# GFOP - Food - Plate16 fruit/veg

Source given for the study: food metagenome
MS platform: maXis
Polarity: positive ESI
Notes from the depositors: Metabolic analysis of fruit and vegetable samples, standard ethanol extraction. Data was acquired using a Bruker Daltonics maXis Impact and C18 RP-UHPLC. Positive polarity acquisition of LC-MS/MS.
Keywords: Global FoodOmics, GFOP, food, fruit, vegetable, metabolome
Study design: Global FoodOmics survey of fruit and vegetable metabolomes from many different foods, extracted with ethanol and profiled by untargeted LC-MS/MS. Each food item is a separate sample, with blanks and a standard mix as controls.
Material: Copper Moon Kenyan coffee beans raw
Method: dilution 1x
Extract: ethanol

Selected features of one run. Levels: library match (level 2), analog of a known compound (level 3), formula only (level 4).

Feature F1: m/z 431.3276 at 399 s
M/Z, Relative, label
133.064, 0.124, C9H9O+
160.076, 1.000, C10H10NO+
161.079, 0.111, 
177.105, 0.048, 
414.305, 0.053, 
The ion is C26H43N2O3+. Confidence 0.94.

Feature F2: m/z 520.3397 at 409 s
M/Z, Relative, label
104.107, 0.199, C5H14NO+
125.000, 0.061, C2H6O4P+
184.074, 1.000, C5H15NO4P+
185.077, 0.061, 
502.330, 0.052, C26H49NO6P+ (loss of H2O)
520.340, 0.245, precursor
Lipid: LPC 18:2 (C26H50NO7P, [M+H]+). The chain is known only by its carbons and double bonds.

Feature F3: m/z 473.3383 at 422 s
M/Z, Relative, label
160.076, 1.000, C10H10NO+
161.079, 0.131, 
296.259, 0.041, C18H34NO2+ (loss of C10H11NO2)
455.328, 0.182, C28H43N2O3+ (loss of H2O)
456.329, 0.082, 
Likely formula C28H44N2O4 ([M+H]+, ion C28H45N2O4+). Likely class: Indoles and derivatives. Confidence 0.98.
Ranked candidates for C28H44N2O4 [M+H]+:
  O=C(O)CCCCCCCCCCCCCCCCC(=O)NCCc1c[nH]c2ccc(O)cc12 (in silico), p=0.19
  none of these, p=0.81

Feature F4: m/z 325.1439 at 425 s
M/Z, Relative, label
105.033, 0.084, C7H5O+
129.069, 0.088, C10H9+ (loss of C10H12O4)
165.069, 0.097, C13H9+ (loss of C7H12O4)
167.086, 1.000, C13H11+ (loss of C7H10O4)
168.088, 0.141, 
177.069, 0.187, C14H9+ (loss of C6H12O4)
178.077, 0.343, C14H10+•
179.085, 0.583, C14H11+ (loss of C6H10O4)
180.089, 0.122, 
194.074, 0.157, 
195.081, 0.800, 
196.085, 0.107, 
205.066, 0.435, 
206.071, 0.088, 
223.075, 0.917, C15H11O2+ (loss of C5H10O2)
224.080, 0.091, 
233.060, 0.299, 
251.108, 0.106, 
Likely formula C20H20O4 ([M+H]+, ion C20H21O4+). Confidence 0.95.
Ranked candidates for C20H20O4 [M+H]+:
  diethyl (E)-2,3-diphenylbut-2-enedioate, CCOC(=O)C(=C(C(=O)OCC)c1ccccc1)c1ccccc1, p=0.34
  none of these, p=0.66

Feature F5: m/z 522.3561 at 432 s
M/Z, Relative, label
104.106, 0.204, C5H14NO+
124.999, 0.057, C2H6O4P+
184.073, 1.000, C5H15NO4P+
185.077, 0.064, 
339.291, 0.043, 
504.345, 0.048, C26H51NO6P+ (loss of H2O)
522.355, 0.253, precursor
lysophosphatidylcholine; LPC 18:1; C26H52NO7P; [M+H]+.

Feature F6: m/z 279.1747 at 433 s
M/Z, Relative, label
95.085, 0.042, C7H11+ (loss of C13H12O)
109.101, 0.106, C8H13+ (loss of C12H10O)
129.069, 0.053, C10H9+ (loss of C10H14O)
131.049, 1.000, C9H7O+ (loss of C11H16)
132.053, 0.097, 
133.101, 0.050, C10H13+ (loss of C10H10O)
145.065, 0.112, C10H9O+ (loss of C10H14)
155.085, 0.044, C12H11+ (loss of C8H12O)
157.065, 0.264, C11H9O+ (loss of C9H14)
169.065, 0.050, C12H9O+ (loss of C8H14)
171.081, 0.126, C12H11O+ (loss of C8H12)
181.065, 0.051, C13H9O+ (loss of C7H14)
183.080, 0.193, C13H11O+ (loss of C7H12)
185.096, 0.054, C13H13O+ (loss of C7H10)
197.097, 0.062, C14H13O+ (loss of C6H10)
209.095, 0.101, C15H13O+ (loss of C5H10)
223.112, 0.149, C16H15O+ (loss of C4H8)
279.175, 0.094, precursor
The ion is C20H23O+. Confidence 0.91.

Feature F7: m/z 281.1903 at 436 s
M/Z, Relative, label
91.054, 0.103, C7H7+ (loss of C13H18O)
105.070, 0.318, C8H9+ (loss of C12H16O)
107.084, 0.044, C8H11+ (loss of C12H14O)
109.101, 0.043, C8H13+ (loss of C12H12O)
119.085, 0.228, C9H11+ (loss of C11H14O)
121.064, 0.056, C8H9O+ (loss of C12H16)
131.049, 0.084, C9H7O+ (loss of C11H18)
133.065, 0.223, C9H9O+ (loss of C11H16)
145.100, 0.082, C11H13+ (loss of C9H12O)
147.082, 0.135, 
147.117, 1.000, C11H15+ (loss of C9H10O)
148.120, 0.085, 
159.080, 0.051, C11H11O+ (loss of C9H14)
173.096, 0.262, C12H13O+ (loss of C8H12)
185.096, 0.048, C13H13O+ (loss of C7H12)
187.113, 0.049, 
199.111, 0.052, C14H15O+ (loss of C6H10)
281.190, 0.296, precursor
The ion is C20H25O+. Confidence 0.99.

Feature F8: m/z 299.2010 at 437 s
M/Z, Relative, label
81.033, 0.230, C5H5O+
105.071, 0.171, 
117.070, 0.142, C9H9+ (loss of C11H18O2)
121.065, 0.130, C8H9O+ (loss of C12H18O)
131.086, 0.338, C10H11+ (loss of C10H16O2)
143.085, 0.216, C11H11+ (loss of C9H16O2)
145.102, 0.233, 
149.096, 0.228, C10H13O+ (loss of C10H14O)
157.100, 0.115, C12H13+ (loss of C8H14O2)
159.117, 0.133, C12H15+ (loss of C8H12O2)
169.101, 0.144, C13H13+ (loss of C7H14O2)
183.118, 0.128, 
187.148, 0.129, C14H19+ (loss of C6H8O2)
197.133, 0.113, 
209.133, 0.155, C16H17+ (loss of C4H10O2)
253.160, 0.157, 
281.190, 0.199, C20H25O+ (loss of H2O)
299.201, 1.000, precursor
Best structure, with high confidence: Cafestol, CC12CCc3occc3C1CCC13CC(CCC12)C(O)(CO)C3 (C20H28O3, [M+H-H2O]+). Confidence 0.99.
Ranked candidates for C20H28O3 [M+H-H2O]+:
  Cafestol, CC12CCc3occc3C1CCC13CC(CCC12)C(O)(CO)C3, p=0.99
  none of these, p=0.01

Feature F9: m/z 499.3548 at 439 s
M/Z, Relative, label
160.076, 1.000, C10H10NO+
161.080, 0.135, 
481.341, 0.231, C30H45N2O3+ (loss of H2O)
482.346, 0.113, 
Likely formula C30H46N2O4 ([M+H]+, ion C30H47N2O4+). Confidence 0.84.

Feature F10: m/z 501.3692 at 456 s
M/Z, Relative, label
160.076, 1.000, C10H10NO+
161.079, 0.130, 
483.358, 0.179, C30H47N2O3+ (loss of H2O)
484.356, 0.069, 
Likely formula C30H48N2O4 ([M+H]+, ion C30H49N2O4+). Confidence 0.99.
Ranked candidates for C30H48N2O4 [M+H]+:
  O=C(O)CCCCCCCCCCCCCCCCCCC(=O)NCCc1c[nH]c2ccc(O)cc12 (in silico), p=0.18
  none of these, p=0.82

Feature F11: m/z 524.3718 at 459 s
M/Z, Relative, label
86.098, 0.049, 
104.107, 0.237, C5H14NO+
124.999, 0.060, C2H6O4P+
160.073, 0.095, 
184.074, 1.000, C5H15NO4P+
185.075, 0.075, 
258.110, 0.055, C8H21NO6P+
506.358, 0.062, C26H53NO6P+ (loss of H2O)
521.308, 0.043, 
524.373, 0.289, precursor
Level 3: LPC 18:0 | C26H54NO7P | [M+H]+. Branching and the place of the chain on the backbone are not determined.

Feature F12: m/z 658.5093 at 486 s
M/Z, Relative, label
89.059, 0.451, C4H9O2+
133.086, 1.000, C6H13O3+
134.093, 0.084, 
177.111, 0.683, C8H17O4+
178.116, 0.098, 
459.280, 0.796, C20H43O11+ (loss of C13H29N)
460.280, 0.162, 
658.517, 0.148, 
Likely formula C33H68O11 ([M+NH4]+, ion C33H72NO11+). Confidence 0.92.
Ranked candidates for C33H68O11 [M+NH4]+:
  CCCCCCCCCCCC(C)OCCOCCOCCOCCOCCOCCOCCOCCOCCOCCO, p=0.13
  C13-Alcohol-10-ethoxylate, CCCCCCCCCCCCCOCCOCCOCCOCCOCCOCCOCCOCCOCCOCCO, p=0.11
  none of these, p=0.76

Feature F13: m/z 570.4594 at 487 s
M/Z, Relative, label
89.059, 0.412, C4H9O2+
133.086, 1.000, C6H13O3+
134.089, 0.100, 
177.111, 0.444, C8H17O4+
178.114, 0.060, 
221.141, 0.062, 
283.176, 0.074, 
327.200, 0.059, C14H31O8+
371.167, 0.045, 
371.227, 0.644, C16H35O9+ (loss of C13H29N)
372.234, 0.113, 
Likely formula C29H60O9 ([M+NH4]+, ion C29H64NO9+). Likely class: Organooxygen compounds. Confidence 0.94.
Ranked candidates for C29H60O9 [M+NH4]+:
  CCCCCCCCCCCC(C)OCCOCCOCCOCCOCCOCCOCCOCCO, p=0.26
  CCCCCCCCCCCCCOCCOCCOCCOCCOCCOCCOCCOCCO, p=0.14
  CCCCCCCCCCC(CC)OCCOCCOCCOCCOCCOCCOCCOCCO (in silico), p=0.04
  CCCCCCC(CCCCCC)OCCOCCOCCOCCOCCOCCOCCOCCO (in silico), p=0.03
  none of these, p=0.53

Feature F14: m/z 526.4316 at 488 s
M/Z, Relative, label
89.060, 0.508, 
133.087, 1.000, 
134.091, 0.100, 
160.076, 0.589, C10H10NO+
177.113, 0.440, 
178.118, 0.066, 
221.141, 0.050, 
239.148, 0.101, C10H23O6+
283.173, 0.060, 
319.193, 0.051, 
327.201, 0.782, C14H31O8+ (loss of C13H29N)
328.200, 0.115, 
337.207, 0.190, 
493.379, 0.048, 
511.388, 0.205, 
512.390, 0.061, 
523.597, 0.062, 
The ion is C27H60NO8+. Likely class: Organooxygen compounds. Confidence 0.97.

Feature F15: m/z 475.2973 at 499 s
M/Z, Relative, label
174.054, 0.126, 
251.047, 0.918, C12H12O4P+
252.050, 0.138, 
307.108, 0.891, C16H20O4P+ (loss of C12H24)
308.112, 0.251, 
325.112, 0.053, 
363.172, 1.000, C20H28O4P+ (loss of C8H16)
364.176, 0.242, 
365.179, 0.056, 
419.231, 0.132, 
Likely formula C28H43O4P ([M+H]+, ion C28H44O4P+). Likely class: Organic phosphoric acids and derivatives. Confidence 0.90.
Ranked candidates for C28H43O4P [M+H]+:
  bis(2,4-ditert-butylphenyl) hydrogen phosphate, CC(C)(C)c1ccc(OP(=O)(O)Oc2ccc(C(C)(C)C)cc2C(C)(C)C)c(C(C)(C)C)c1, p=0.30
  bis(2,6-ditert-butylphenyl) hydrogen phosphate, CC(C)(C)c1cccc(C(C)(C)C)c1OP(=O)(O)Oc1c(C(C)(C)C)cccc1C(C)(C)C, p=0.07
  CC(C)(C)CC(C)(C)c1ccc(OP(=O)(O)Oc2ccc(C(C)(C)CC(C)(C)C)cc2)cc1, p=0.04
  bis(3,5-ditert-butylphenyl) hydrogen phosphate, CC(C)(C)c1cc(OP(=O)(O)Oc2cc(C(C)(C)C)cc(C(C)(C)C)c2)cc(C(C)(C)C)c1, p=0.03
  none of these, p=0.56

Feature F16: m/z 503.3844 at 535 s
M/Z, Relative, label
146.062, 0.144, 
162.055, 0.378, C9H8NO2+
163.054, 0.044, C13H7+
174.055, 1.000, C10H8NO2+
175.058, 0.149, 
191.081, 0.234, C10H11N2O2+
501.356, 0.041, 
The ion is C30H51N2O4+. Confidence 0.93.

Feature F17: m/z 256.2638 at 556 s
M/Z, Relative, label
68.049, 0.023, C4H6N+ (loss of C12H28O)
69.069, 0.056, C5H9+ (loss of C11H25NO)
70.066, 0.087, C4H8N+ (loss of C12H26O)
81.067, 0.018, 
83.085, 0.066, C6H11+ (loss of C10H23NO)
84.080, 0.145, C5H10N+ (loss of C11H24O)
96.081, 0.019, C6H10N+ (loss of C10H24O)
97.102, 0.045, 
98.098, 0.026, 
140.141, 0.025, 
224.240, 0.025, 
238.253, 0.241, C16H32N+ (loss of H2O)
239.257, 0.040, 
256.263, 1.000, precursor
The ion is C16H34NO+. Confidence 1.00.

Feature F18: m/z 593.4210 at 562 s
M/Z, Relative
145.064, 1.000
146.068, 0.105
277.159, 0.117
Unassigned.

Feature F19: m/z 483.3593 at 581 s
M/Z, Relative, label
160.076, 1.000, C10H10NO+
161.077, 0.130, 
173.070, 0.086, C10H9N2O+
191.083, 0.107, 
480.548, 0.069, 
481.543, 0.050, 
The ion is C30H47N2O3+. Confidence 0.93.

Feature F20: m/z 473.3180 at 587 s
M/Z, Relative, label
249.067, 0.195, C13H14O3P+
305.130, 0.508, C17H22O3P+ (loss of C12H24)
306.135, 0.099, 
361.193, 1.000, C21H30O3P+ (loss of C8H16)
362.196, 0.263, 
417.255, 0.253, C25H38O3P+ (loss of C4H8)
418.259, 0.071, 
Likely formula C29H45O3P ([M+H]+, ion C29H46O3P+). Likely class: Benzene and substituted derivatives. Confidence 0.94.
Ranked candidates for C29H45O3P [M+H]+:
  CC(C)(C)c1ccc(OP(C)(=O)Oc2ccc(C(C)(C)C)cc2C(C)(C)C)c(C(C)(C)C)c1, p=0.25
  bis(2,4-ditert-butylphenyl) methyl phosphite, COP(Oc1ccc(C(C)(C)C)cc1C(C)(C)C)Oc1ccc(C(C)(C)C)cc1C(C)(C)C, p=0.14
  Cc1cc(C(C)(C)C)c(OP(O)Oc2ccc(C(C)(C)C)cc2C(C)(C)C)c(C(C)(C)C)c1, p=0.11
  none of these, p=0.50

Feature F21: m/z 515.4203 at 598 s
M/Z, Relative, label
146.060, 0.170, C9H8NO+
148.037, 0.082, 
148.074, 0.050, 
162.054, 0.351, C9H8NO2+
164.071, 0.056, C9H10NO2+
173.072, 0.198, 
174.055, 0.385, C10H8NO2+
175.088, 0.682, 
176.071, 0.784, C10H10NO2+
177.075, 0.091, 
191.081, 1.000, C10H11N2O2+
192.087, 0.095, 
193.097, 0.428, C10H13N2O2+
194.099, 0.048, 
497.413, 0.096, 
498.409, 0.045, 
513.410, 0.170, 
515.417, 0.172, precursor
Likely formula C32H54N2O3 ([M+H]+, ion C32H55N2O3+). Likely class: Indoles and derivatives. Confidence 0.95.
Ranked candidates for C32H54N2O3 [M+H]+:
  CCCCCCCCCCCCCCCCCCCCCC(=O)NCCc1c[nH]c2ccc(O)c(O)c12 (in silico), p=0.09
  CCCCCCCCCCCCCCCCCCCCCC(=O)NCCc1c[nH]c2cc(O)c(O)cc12 (in silico), p=0.04
  CCCCCCCCCCCCCCCCCCCCCC(=O)NCCC1C(=O)Nc2ccc(O)cc21 (in silico), p=0.03
  CCCCCCCCCCCCCCCCCCCCCC(=O)NCCc1c[nH]c2c(O)cc(O)cc12 (in silico), p=0.03
  none of these, p=0.81

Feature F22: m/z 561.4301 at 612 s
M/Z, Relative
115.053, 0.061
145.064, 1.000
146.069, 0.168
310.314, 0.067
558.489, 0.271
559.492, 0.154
No annotation.

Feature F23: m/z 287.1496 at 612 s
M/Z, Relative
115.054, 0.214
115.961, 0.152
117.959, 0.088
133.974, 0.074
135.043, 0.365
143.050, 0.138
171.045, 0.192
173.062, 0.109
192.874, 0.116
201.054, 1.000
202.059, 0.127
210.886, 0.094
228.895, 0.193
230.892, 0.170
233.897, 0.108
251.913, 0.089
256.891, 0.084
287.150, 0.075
No annotation.

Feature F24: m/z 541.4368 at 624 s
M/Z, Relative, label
160.075, 0.301, C10H10NO+
202.086, 1.000, C12H12NO2+
203.091, 0.123, 
219.112, 0.167, C12H15N2O2+
541.436, 0.069, precursor
The ion is C34H57N2O3+. Likely class: Indoles and derivatives. Confidence 1.00.

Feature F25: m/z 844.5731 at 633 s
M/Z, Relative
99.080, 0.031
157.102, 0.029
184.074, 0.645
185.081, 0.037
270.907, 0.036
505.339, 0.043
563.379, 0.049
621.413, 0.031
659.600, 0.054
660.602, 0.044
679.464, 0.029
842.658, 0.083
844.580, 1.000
Unassigned.

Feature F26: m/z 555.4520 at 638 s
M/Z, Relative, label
146.061, 0.098, 
159.092, 0.271, C10H11N2+
160.073, 0.067, 
160.094, 0.051, 
188.071, 1.000, C11H10NO2+
189.072, 0.080, 
205.097, 0.229, C11H13N2O2+
216.100, 0.240, 
C35H58N2O3, [M+H]+, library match (level 2). SMILES C(c1c[nH]c2ccccc12)C(NC(=O)CCCCCCCCCCCCCCCCCCCCCCC)C(=O)O The spectrum does not place double bonds or branches.

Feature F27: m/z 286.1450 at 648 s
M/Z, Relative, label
115.054, 0.120, C9H7+ (loss of C8H13NO3)
115.964, 0.136, 
135.045, 0.601, 
143.048, 0.198, C10H7O+ (loss of C7H13NO2)
171.044, 0.161, C11H7O2+ (loss of C6H13NO)
173.059, 0.080, C11H9O2+ (loss of C6H11NO)
201.055, 1.000, C12H9O3+ (loss of C5H11N)
202.057, 0.116, 
210.883, 0.107, 
212.880, 0.064, 
228.895, 0.212, 
230.889, 0.080, 
233.899, 0.145, 
238.879, 0.100, 
240.870, 0.069, 
246.905, 0.077, 
251.910, 0.085, 
286.145, 0.133, precursor
The ion is C17H20NO3+. Likely class: Benzodioxoles. Confidence 1.00.
